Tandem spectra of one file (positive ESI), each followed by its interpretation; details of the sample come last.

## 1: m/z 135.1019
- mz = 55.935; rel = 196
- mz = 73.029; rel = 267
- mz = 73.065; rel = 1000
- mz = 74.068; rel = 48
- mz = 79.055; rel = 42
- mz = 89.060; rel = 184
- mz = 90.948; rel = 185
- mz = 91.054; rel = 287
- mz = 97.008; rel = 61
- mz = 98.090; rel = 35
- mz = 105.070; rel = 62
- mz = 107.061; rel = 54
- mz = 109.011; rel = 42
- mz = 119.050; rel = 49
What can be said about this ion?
Ion C6H15O3+, likely [M+H]+ of C6H14O3; structure open. Likely class: Organooxygen compounds. tR 0.2 min.
Assigned peaks: 73.029 = C3H5O2+ (loss of C3H10O); 73.065 = C4H9O+ (loss of C2H6O2); 89.060 = C4H9O2+ (loss of C2H6O)

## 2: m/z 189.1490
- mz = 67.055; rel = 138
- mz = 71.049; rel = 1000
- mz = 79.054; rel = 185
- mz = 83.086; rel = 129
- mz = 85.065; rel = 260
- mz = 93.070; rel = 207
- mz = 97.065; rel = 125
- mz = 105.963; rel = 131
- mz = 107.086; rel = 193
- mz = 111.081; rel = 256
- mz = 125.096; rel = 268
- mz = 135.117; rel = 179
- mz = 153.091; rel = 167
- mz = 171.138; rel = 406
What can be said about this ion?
Ion C10H21O3+, likely [M+H]+ of C10H20O3; structure open. tR 2.5 min.
Structure candidates for C10H20O3 [M+H]+, most likely first: 10-Hydroxydecanoic acid, O=C(O)CCCCCCCCCO 6%; 2,6-Dimethyl-7-octene-2,3,6-triol, C=CC(C)(O)CCC(O)C(C)(C)O 4%; something else 90%
Assigned peaks: 67.055 = C5H7+ (loss of C5H14O3); 71.049 = C4H7O+ (loss of C6H14O2); 79.054 = C6H7+ (loss of C4H14O3); 83.086 = C6H11+ (loss of C4H10O3); 85.065 = C5H9O+ (loss of C5H12O2); 93.070 = C7H9+ (loss of C3H12O3); 97.065 = C6H9O+ (loss of C4H12O2); 107.086 = C8H11+ (loss of C2H10O3); 111.081 = C7H11O+ (loss of C3H10O2); 125.096 = C8H13O+ (loss of C2H8O2); 135.117 = C10H15+ (loss of 3 H2O); 171.138 = C10H19O2+ (loss of H2O)

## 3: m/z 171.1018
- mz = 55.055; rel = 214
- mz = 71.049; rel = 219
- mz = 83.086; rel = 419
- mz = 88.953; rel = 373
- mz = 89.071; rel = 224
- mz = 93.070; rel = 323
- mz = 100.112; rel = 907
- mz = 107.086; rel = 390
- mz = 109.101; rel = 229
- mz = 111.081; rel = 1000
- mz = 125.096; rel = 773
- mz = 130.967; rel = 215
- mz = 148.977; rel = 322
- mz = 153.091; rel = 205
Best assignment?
Ion C9H15O3+, likely [M+H]+ of C9H14O3; structure open. tR 2.8 min.
Assigned peaks: 55.055 = C4H7+ (loss of C5H8O3); 71.049 = C4H7O+ (loss of C5H8O2); 83.086 = C6H11+ (loss of C3H4O3); 93.070 = C7H9+ (loss of C2H6O3); 107.086 = C8H11+ (loss of CH2O2 + H2O); 109.101 = C8H13+ (loss of CH2O3); 111.081 = C7H11O+ (loss of C2H4O2); 125.096 = C8H13O+ (loss of CH2O2); 153.091 = C9H13O2+ (loss of H2O)

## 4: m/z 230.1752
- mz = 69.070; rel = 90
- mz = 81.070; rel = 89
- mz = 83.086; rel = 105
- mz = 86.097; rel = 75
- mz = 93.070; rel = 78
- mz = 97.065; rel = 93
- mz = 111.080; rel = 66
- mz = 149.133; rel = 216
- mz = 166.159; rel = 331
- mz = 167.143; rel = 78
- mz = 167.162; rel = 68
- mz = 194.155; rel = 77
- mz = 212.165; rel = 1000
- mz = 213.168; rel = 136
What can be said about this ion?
Ion C12H24NO3+, likely [M+H]+ of C12H23NO3; structure open. Likely class: Fatty Acyls. tR 3.5 min.
Structure candidates for C12H23NO3 [M+H]+, most likely first: 12-amino-12-oxododecanoic acid, NC(=O)CCCCCCCCCCC(=O)O (in silico) 21%; something else 79%
Assigned peaks: 69.070 = C5H9+ (loss of C7H15NO3); 81.070 = C6H9+ (loss of C6H15NO3); 83.086 = C6H11+ (loss of C6H13NO3); 86.097 = C5H12N+ (loss of C7H12O3); 93.070 = C7H9+ (loss of C5H15NO3); 97.065 = C6H9O+ (loss of C6H15NO2); 111.080 = C7H11O+ (loss of C5H13NO2); 149.133 = C11H17+ (loss of CH7NO3); 166.159 = C11H20N+ (loss of CH2O2 + H2O); 167.143 = C11H19O+ (loss of CH5NO2); 194.155 = C12H20NO+ (loss of 2 H2O); 212.165 = C12H22NO2+ (loss of H2O)

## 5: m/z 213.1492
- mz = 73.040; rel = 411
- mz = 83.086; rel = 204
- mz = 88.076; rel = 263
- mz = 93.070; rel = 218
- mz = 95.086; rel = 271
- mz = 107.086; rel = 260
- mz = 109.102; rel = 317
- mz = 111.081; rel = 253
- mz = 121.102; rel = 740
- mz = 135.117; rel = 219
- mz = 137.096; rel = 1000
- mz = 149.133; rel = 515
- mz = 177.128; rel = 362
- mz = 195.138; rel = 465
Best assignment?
Composition C12H21O3+; not identified further. tR 3.6 min.
Assigned peaks: 83.086 = C6H11+ (loss of C6H10O3); 93.070 = C7H9+ (loss of C5H12O3); 95.086 = C7H11+ (loss of C5H10O3); 107.086 = C8H11+ (loss of C4H10O3); 109.102 = C8H13+ (loss of C4H8O3); 111.081 = C7H11O+ (loss of C5H10O2); 121.102 = C9H13+ (loss of C3H8O3); 135.117 = C10H15+ (loss of C2H6O3); 137.096 = C9H13O+ (loss of C3H8O2); 149.133 = C11H17+ (loss of CH2O2 + H2O); 177.128 = C12H17O+ (loss of 2 H2O); 195.138 = C12H19O2+ (loss of H2O)

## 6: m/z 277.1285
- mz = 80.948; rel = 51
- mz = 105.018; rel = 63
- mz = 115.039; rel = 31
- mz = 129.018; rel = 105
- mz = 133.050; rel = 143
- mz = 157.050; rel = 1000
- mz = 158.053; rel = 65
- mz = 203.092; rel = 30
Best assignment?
Triethyl citrate, C12H20O7, [M+H]+, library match (level 2). SMILES CCOC(=O)CC(O)(CC(=O)OCC)C(=O)OCC. Class: Organic acids and derivatives > Carboxylic acids and derivatives. tR 3.7 min.
Assigned peaks: 105.018 = C3H5O4+ (loss of C9H16O3); 115.039 = C5H7O3+ (loss of C7H14O4); 129.018 = C5H5O4+ (loss of C7H16O3); 133.050 = C5H9O4+ (loss of C7H12O3); 157.050 = C7H9O4+ (loss of C5H12O3); 203.092 = C9H15O5+ (loss of C3H6O2)

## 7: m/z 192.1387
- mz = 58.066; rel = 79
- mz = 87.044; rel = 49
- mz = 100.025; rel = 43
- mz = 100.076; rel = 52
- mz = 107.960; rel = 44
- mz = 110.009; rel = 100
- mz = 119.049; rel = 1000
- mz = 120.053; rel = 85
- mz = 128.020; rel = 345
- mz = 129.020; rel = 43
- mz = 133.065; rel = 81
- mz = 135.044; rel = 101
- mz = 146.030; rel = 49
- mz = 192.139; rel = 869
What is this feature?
Composition C12H18NO+; not identified further. Likely class: Benzene and substituted derivatives. tR 4.0 min.
Assigned peaks: 58.066 = C3H8N+ (loss of C9H10O); 100.076 = C5H10NO+ (loss of C7H8); 119.049 = C8H7O+ (loss of C4H11N); 133.065 = C9H9O+ (loss of C3H9N); 192.139 = C12H18NO+ (precursor)

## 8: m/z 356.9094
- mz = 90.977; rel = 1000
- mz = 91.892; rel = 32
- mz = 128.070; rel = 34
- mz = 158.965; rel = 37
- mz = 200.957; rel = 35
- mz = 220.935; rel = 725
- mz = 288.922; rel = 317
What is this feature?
No annotation. tR 4.4 min.

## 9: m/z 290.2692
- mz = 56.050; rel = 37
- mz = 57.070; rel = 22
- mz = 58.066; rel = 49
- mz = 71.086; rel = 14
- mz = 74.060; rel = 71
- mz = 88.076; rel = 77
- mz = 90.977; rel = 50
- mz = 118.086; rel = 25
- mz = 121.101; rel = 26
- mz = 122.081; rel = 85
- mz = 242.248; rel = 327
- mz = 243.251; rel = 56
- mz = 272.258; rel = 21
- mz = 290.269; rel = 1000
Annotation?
Composition C16H36NO3+; not identified further. Likely class: Organonitrogen compounds. tR 4.4 min.
Assigned peaks: 56.050 = C3H6N+; 57.070 = C4H9+; 58.066 = C3H8N+; 71.086 = C5H11+; 74.060 = C3H8NO+; 88.076 = C4H10NO+; 118.086 = C5H12NO2+ (loss of C11H24O); 121.101 = C9H13+ (loss of C7H23NO3); 122.081 = C4H12NO3+ (loss of C12H24); 242.248 = C15H32NO+ (loss of CH4O2); 272.258 = C16H34NO2+ (loss of H2O); 290.269 = C16H36NO3+ (precursor)

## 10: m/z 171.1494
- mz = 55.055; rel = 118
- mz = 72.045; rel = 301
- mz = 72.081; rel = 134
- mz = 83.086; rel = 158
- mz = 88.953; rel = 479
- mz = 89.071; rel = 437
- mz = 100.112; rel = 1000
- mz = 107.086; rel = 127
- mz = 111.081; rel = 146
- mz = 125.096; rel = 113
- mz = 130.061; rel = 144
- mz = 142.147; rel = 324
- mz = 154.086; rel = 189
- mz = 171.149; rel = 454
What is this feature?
Ion C9H19N2O+, likely [M+H]+ of C9H18N2O; structure open. tR 4.5 min.
Assigned peaks: 55.055 = C4H7+ (loss of C5H12N2O); 72.045 = C3H6NO+ (loss of C6H13N); 72.081 = C4H10N+ (loss of C5H9NO); 83.086 = C6H11+ (loss of C3H8N2O); 89.071 = C3H9N2O+ (loss of C6H10); 100.112 = C6H14N+ (loss of C3H5NO); 107.086 = C8H11+ (loss of CH8N2O); 111.081 = C7H11O+ (loss of C2H8N2); 125.096 = C8H13O+ (loss of CH6N2); 171.149 = C9H19N2O+ (precursor)

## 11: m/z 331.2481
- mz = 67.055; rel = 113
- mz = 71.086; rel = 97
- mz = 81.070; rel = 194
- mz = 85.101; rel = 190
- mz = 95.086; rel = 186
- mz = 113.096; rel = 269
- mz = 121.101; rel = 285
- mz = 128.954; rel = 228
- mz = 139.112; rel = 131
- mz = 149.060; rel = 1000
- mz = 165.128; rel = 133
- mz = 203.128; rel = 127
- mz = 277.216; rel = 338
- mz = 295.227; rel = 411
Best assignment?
Ion C18H35O5+, likely [M+H]+ of C18H34O5; structure open. tR 4.5 min.
Assigned peaks: 67.055 = C5H7+; 71.086 = C5H11+; 81.070 = C6H9+; 85.101 = C6H13+; 95.086 = C7H11+; 113.096 = C7H13O+; 121.101 = C9H13+; 139.112 = C9H15O+ (loss of C9H20O4); 149.060 = C9H9O2+ (loss of C9H26O3); 165.128 = C11H17O+ (loss of C7H18O4); 203.128 = C10H19O4+ (loss of C8H16O); 277.216 = C18H29O2+ (loss of 3 H2O); 295.227 = C18H31O3+ (loss of 2 H2O)

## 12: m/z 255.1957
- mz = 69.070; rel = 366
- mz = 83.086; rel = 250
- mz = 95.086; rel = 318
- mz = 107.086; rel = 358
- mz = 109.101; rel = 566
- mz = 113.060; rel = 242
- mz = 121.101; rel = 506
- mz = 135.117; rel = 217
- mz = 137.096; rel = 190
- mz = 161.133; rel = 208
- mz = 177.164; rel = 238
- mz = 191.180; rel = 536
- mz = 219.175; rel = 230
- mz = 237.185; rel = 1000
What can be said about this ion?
Composition C15H27O3+; not identified further. tR 4.6 min.
Assigned peaks: 69.070 = C5H9+ (loss of C10H18O3); 83.086 = C6H11+ (loss of C9H16O3); 95.086 = C7H11+ (loss of C8H16O3); 107.086 = C8H11+ (loss of C7H16O3); 109.101 = C8H13+ (loss of C7H14O3); 113.060 = C6H9O2+ (loss of C9H18O); 121.101 = C9H13+ (loss of C6H14O3); 135.117 = C10H15+ (loss of C5H12O3); 137.096 = C9H13O+ (loss of C6H14O2); 161.133 = C12H17+ (loss of C3H10O3); 177.164 = C13H21+ (loss of C2H6O3); 191.180 = C14H23+ (loss of CH2O2 + H2O); 219.175 = C15H23O+ (loss of 2 H2O); 237.185 = C15H25O2+ (loss of H2O)

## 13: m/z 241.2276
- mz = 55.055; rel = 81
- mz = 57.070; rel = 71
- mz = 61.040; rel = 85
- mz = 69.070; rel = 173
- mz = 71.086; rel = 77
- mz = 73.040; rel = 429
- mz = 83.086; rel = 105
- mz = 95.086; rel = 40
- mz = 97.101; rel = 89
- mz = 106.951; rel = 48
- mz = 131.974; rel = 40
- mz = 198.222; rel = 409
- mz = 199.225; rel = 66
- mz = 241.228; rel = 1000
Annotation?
Ion C14H29N2O+, likely [M+H]+ of C14H28N2O; structure open. tR 4.6 min.
Structure candidates for C14H28N2O [M+H]+, most likely first: 5,5-dipentyl-1,3-diazinan-2-one, CCCCCC1(CCCCC)CNC(=O)NC1 8%; 4-undecylimidazolidin-2-one, CCCCCCCCCCCC1CNC(=O)N1 8%; something else 84%
Assigned peaks: 55.055 = C4H7+ (loss of C10H22N2O); 57.070 = C4H9+ (loss of C10H20N2O); 69.070 = C5H9+ (loss of C9H20N2O); 71.086 = C5H11+ (loss of C9H18N2O); 73.040 = C2H5N2O+ (loss of C12H24); 83.086 = C6H11+ (loss of C8H18N2O); 95.086 = C7H11+ (loss of C7H18N2O); 97.101 = C7H13+ (loss of C7H16N2O); 198.222 = C13H28N+ (loss of HNCO); 241.228 = C14H29N2O+ (precursor)

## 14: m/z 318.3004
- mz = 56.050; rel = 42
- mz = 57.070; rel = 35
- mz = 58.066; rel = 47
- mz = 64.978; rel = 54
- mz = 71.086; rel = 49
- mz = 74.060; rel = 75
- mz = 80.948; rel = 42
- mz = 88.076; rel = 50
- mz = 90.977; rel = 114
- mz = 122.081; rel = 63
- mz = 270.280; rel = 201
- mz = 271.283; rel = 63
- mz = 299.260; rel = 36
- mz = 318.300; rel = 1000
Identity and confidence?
Composition C18H40NO3+; not identified further. tR 4.9 min.
Structure candidates for C18H36O3 [M+NH4]+, most likely first: 2-hydroxyoctadecanoate, CCCCCCCCCCCCCCCCC(O)C(=O)O 17%; 10(S)-Hydroxyoctadecanoic acid, CCCCCCCCC(O)CCCCCCCCC(=O)O 4%; something else 79%
Assigned peaks: 56.050 = C3H6N+; 57.070 = C4H9+; 58.066 = C3H8N+; 71.086 = C5H11+; 74.060 = C3H8NO+; 88.076 = C4H10NO+; 122.081 = C4H12NO3+ (loss of C14H28); 270.280 = C17H36NO+ (loss of CH4O2); 318.300 = C18H40NO3+ (precursor)

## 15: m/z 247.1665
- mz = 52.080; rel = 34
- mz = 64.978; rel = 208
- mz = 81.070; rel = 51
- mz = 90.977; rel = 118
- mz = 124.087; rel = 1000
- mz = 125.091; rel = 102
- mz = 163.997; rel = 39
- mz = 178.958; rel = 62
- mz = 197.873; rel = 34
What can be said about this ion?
Composition C12H19N6+; not identified further. tR 5.0 min.
Assigned peaks: 81.070 = C6H9+ (loss of C6H10N6); 124.087 = C6H10N3+ (loss of C6H9N3)

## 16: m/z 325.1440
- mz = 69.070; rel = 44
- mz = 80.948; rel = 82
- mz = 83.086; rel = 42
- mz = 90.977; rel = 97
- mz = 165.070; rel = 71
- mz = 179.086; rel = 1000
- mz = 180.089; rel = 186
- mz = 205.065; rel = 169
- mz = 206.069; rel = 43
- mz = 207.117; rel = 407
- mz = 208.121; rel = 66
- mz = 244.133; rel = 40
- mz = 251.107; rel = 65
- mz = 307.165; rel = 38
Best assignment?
Composition C20H21O4+; not identified further. tR 5.5 min.
Assigned peaks: 69.070 = C5H9+; 83.086 = C6H11+; 165.070 = C13H9+ (loss of C7H12O4); 179.086 = C14H11+ (loss of C6H10O4); 205.065 = C15H9O+ (loss of C5H12O3); 207.117 = C16H15+ (loss of C4H6O4); 251.107 = C17H15O2+ (loss of C3H6O2)

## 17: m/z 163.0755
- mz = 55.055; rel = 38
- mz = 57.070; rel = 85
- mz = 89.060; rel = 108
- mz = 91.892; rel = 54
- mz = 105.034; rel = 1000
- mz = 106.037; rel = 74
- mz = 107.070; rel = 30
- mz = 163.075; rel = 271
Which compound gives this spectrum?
Composition C10H11O2+; not identified further. tR 5.6 min.
Assigned peaks: 105.034 = C7H5O+ (loss of C3H6O); 163.075 = C10H11O2+ (precursor)

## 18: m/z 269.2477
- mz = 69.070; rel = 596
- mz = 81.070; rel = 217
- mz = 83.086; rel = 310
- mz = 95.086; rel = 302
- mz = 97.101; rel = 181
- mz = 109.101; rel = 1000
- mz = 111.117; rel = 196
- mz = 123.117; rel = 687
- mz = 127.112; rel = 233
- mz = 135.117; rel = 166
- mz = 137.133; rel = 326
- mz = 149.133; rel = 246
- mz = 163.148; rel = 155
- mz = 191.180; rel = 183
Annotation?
Ion C17H33O2+, likely [M+H]+ of C17H32O2; structure open. tR 5.7 min.
Structure candidates for C17H32O2 [M+H]+, most likely first: CC(O)CC1C(C)(O)CCC2C(C)(C)CCCC21C 16%; something else 84%
Assigned peaks: 69.070 = C5H9+; 81.070 = C6H9+ (loss of C11H24O2); 83.086 = C6H11+ (loss of C11H22O2); 95.086 = C7H11+ (loss of C10H22O2); 97.101 = C7H13+ (loss of C10H20O2); 109.101 = C8H13+ (loss of C9H20O2); 111.117 = C8H15+ (loss of C9H18O2); 123.117 = C9H15+ (loss of C8H18O2); 127.112 = C8H15O+ (loss of C9H18O); 135.117 = C10H15+ (loss of C7H18O2); 137.133 = C10H17+ (loss of C7H16O2); 191.180 = C14H23+ (loss of C3H10O2)

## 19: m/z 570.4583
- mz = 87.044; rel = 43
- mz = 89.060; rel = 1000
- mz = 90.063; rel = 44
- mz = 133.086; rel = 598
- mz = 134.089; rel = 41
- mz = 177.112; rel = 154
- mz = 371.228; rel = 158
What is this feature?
Ion C29H64NO9+, likely [M+NH4]+ of C29H60O9; structure open. Likely class: Organooxygen compounds. tR 6.2 min.
Structure candidates for C29H60O9 [M+NH4]+, most likely first: CCCCCCCCCCCC(C)OCCOCCOCCOCCOCCOCCOCCOCCO 26%; CCCCCCCCCCCCCOCCOCCOCCOCCOCCOCCOCCOCCO 14%; CCCCCCCCCCC(CC)OCCOCCOCCOCCOCCOCCOCCOCCO (in silico) 4%; CCCCCCC(CCCCCC)OCCOCCOCCOCCOCCOCCOCCOCCO (in silico) 3%; something else 53%
Assigned peaks: 87.044 = C4H7O2+; 89.060 = C4H9O2+; 133.086 = C6H13O3+; 177.112 = C8H17O4+; 371.228 = C16H35O9+ (loss of C13H29N)

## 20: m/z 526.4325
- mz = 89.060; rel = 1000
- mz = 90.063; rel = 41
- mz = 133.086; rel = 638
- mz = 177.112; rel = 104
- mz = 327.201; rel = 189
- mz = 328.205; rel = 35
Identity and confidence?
Ion C27H60NO8+, likely [M+NH4]+ of C27H56O8; structure open. Likely class: Organooxygen compounds. tR 6.2 min.
Structure candidates for C27H56O8 [M+NH4]+, most likely first: CCCCCCCCCCCCCOCCOCCOCCOCCOCCOCCOCCO 19%; CCCCCCCCCCCC(C)OCCOCCOCCOCCOCCOCCOCCO (in silico) 10%; something else 71%
Assigned peaks: 327.201 = C14H31O8+ (loss of C13H29N)

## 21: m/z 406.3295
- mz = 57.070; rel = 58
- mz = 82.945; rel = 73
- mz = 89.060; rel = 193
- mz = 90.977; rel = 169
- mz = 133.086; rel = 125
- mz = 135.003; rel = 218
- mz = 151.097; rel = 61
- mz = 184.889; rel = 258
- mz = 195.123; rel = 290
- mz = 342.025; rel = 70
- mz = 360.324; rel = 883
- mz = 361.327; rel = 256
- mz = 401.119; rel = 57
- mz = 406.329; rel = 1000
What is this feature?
Ion C23H45NNaO3+, likely [M+Na]+ of C23H45NO3; structure open. Another ion of the same compound would help confirm this. tR 7.0 min.
Assigned peaks: 57.070 = C4H9+; 360.324 = C22H43NNaO+ (loss of CH2O2); 406.329 = C23H45NNaO3+ (precursor)

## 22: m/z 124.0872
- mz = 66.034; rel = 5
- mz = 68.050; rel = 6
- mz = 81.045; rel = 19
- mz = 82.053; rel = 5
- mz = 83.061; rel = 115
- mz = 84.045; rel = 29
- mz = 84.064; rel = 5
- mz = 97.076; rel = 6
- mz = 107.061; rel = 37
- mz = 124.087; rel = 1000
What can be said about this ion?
Composition C6H10N3+; not identified further. tR 7.0 min.
Assigned peaks: 66.034 = C4H4N+ (loss of C2H6N2); 68.050 = C4H6N+ (loss of C2H4N2); 81.045 = C4H5N2+ (loss of C2H5N); 83.061 = C4H7N2+ (loss of C2H3N); 97.076 = C5H9N2+ (loss of HCN); 107.061 = C6H7N2+ (loss of NH3); 124.087 = C6H10N3+ (precursor)

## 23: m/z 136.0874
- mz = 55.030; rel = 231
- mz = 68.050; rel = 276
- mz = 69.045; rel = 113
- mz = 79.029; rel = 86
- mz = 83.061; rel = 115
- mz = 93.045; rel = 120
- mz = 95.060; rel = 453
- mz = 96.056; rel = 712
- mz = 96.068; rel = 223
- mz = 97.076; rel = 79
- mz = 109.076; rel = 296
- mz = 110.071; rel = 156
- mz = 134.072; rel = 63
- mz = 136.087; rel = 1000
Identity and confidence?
Composition C7H10N3+; not identified further. tR 7.1 min.
Assigned peaks: 55.030 = C2H3N2+ (loss of C5H7N); 68.050 = C4H6N+ (loss of C3H4N2); 69.045 = C3H5N2+ (loss of C4H5N); 79.029 = C4H3N2+ (loss of C3H7N); 83.061 = C4H7N2+ (loss of C3H3N); 93.045 = C5H5N2+ (loss of C2H5N); 95.060 = C5H7N2+ (loss of C2H3N); 96.056 = C4H6N3+ (loss of C3H4); 97.076 = C5H9N2+ (loss of C2HN); 109.076 = C6H9N2+ (loss of HCN); 110.071 = C5H8N3+ (loss of C2H2); 136.087 = C7H10N3+ (precursor)

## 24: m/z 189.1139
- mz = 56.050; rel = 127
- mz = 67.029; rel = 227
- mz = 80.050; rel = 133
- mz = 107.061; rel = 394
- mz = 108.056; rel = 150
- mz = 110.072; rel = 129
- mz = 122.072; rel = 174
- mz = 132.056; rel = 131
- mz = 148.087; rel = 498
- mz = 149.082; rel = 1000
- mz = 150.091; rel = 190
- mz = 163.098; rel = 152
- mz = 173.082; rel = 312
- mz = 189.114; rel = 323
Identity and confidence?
Ion formula probably C10H13N4+. tR 7.2 min.
Assigned peaks: 56.050 = C3H6N+ (loss of C7H7N3); 67.029 = C3H3N2+ (loss of C7H10N2); 80.050 = C5H6N+ (loss of C5H7N3); 107.061 = C6H7N2+ (loss of C4H6N2); 108.056 = C5H6N3+ (loss of C5H7N); 110.072 = C5H8N3+ (loss of C5H5N); 122.072 = C6H8N3+ (loss of C4H5N); 132.056 = C7H6N3+ (loss of C3H7N); 148.087 = C8H10N3+ (loss of C2H3N); 149.082 = C7H9N4+ (loss of C3H4); 150.091 = C7H10N4+•; 163.098 = C8H11N4+ (loss of C2H2); 173.082 = C9H9N4+ (loss of CH4); 189.114 = C10H13N4+ (precursor)

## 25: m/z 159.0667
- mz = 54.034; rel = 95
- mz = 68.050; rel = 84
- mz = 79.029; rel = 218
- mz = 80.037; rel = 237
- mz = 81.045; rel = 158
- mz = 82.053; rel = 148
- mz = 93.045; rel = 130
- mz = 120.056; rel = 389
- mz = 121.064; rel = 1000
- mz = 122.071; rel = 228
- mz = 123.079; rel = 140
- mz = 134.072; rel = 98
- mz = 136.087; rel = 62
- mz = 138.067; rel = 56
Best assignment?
Formula only (level 4): ion C8H7N4+; adduct uncertain. tR 8.0 min.
Assigned peaks: 54.034 = C3H4N+ (loss of C5H3N3); 79.029 = C4H3N2+ (loss of C4H4N2); 80.037 = C4H4N2+•; 81.045 = C4H5N2+ (loss of C4H2N2); 93.045 = C5H5N2+ (loss of C3H2N2); 120.056 = C6H6N3+ (loss of C2HN)

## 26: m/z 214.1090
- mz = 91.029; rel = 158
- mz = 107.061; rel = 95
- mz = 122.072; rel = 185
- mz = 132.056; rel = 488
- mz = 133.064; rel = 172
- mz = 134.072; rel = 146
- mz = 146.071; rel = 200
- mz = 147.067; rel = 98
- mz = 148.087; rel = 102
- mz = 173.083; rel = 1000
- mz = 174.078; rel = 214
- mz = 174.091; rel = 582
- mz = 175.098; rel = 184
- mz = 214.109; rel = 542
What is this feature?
Composition C11H12N5+; not identified further. tR 8.1 min.
Assigned peaks: 91.029 = C5H3N2+ (loss of C6H9N3); 107.061 = C6H7N2+ (loss of C5H5N3); 122.072 = C6H8N3+ (loss of C5H4N2); 132.056 = C7H6N3+ (loss of C4H6N2); 133.064 = C7H7N3+•; 134.072 = C7H8N3+ (loss of C4H4N2); 146.071 = C8H8N3+ (loss of C3H4N2); 147.067 = C7H7N4+ (loss of C4H5N); 148.087 = C8H10N3+ (loss of C3H2N2); 173.083 = C9H9N4+ (loss of C2H3N); 174.078 = C8H8N5+ (loss of C3H4); 174.091 = C9H10N4+•; 175.098 = C9H11N4+ (loss of C2HN); 214.109 = C11H12N5+ (precursor)

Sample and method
Acquired on: Q Exactive
Study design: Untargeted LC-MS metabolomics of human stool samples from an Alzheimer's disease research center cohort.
This injection: run type: blank
Dataset: U19 Stanford ADRC Samples
